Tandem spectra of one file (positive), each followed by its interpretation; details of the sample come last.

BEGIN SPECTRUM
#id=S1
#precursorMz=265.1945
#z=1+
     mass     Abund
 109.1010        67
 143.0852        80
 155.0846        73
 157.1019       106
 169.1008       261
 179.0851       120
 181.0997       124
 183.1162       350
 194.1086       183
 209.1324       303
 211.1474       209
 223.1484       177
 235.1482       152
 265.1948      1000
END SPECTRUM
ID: Ion formula C20H25+; adduct and structure open. Estimated probability 1.00. Observed at 11.9 min.

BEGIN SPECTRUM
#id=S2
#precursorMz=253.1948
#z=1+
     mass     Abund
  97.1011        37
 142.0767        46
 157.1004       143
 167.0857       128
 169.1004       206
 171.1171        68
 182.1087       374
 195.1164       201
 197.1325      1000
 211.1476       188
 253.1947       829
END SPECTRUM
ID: Ion formula C19H25+; adduct and structure open. Estimated probability 0.99. Observed at 11.9 min.

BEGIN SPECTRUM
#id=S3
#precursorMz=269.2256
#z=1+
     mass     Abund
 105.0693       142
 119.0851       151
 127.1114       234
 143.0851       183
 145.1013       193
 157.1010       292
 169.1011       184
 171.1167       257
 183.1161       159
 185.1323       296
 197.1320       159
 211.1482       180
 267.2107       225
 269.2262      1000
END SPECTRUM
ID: Ion formula C20H29+; adduct and structure open. Estimated probability 0.99. Observed at 11.8 min.
Ranked candidates for C20H32O2 [M+H-2H2O]+: cyathadiol, CC(C)C1=C2C3CCC(CO)=CC(O)C3(C)CCC2(C)CC1 0.08 | CC1=CCC2=C(C)CCC(C(C)CCC(=O)C(C)C)C(O)C12 0.04 | not listed 0.88

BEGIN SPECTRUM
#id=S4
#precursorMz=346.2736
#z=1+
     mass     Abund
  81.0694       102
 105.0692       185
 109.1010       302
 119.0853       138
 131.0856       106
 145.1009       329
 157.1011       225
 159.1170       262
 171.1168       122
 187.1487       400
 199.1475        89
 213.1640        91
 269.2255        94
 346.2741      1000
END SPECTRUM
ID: Ion formula C22H36NO2+; adduct and structure open. Estimated probability 1.00. Observed at 11.9 min.

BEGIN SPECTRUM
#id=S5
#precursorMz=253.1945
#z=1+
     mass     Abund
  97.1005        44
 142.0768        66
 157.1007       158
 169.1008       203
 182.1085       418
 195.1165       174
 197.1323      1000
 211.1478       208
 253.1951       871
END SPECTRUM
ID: Ion formula C19H25+; adduct and structure open. Estimated probability 0.99. Observed at 11.8 min.

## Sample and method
Source: Dictyota pinnatifida
Acquired on: impact II
Preparation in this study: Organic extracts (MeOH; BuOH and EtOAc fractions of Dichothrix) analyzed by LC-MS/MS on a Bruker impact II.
Project: Sea Urchin Feeding studies
Repository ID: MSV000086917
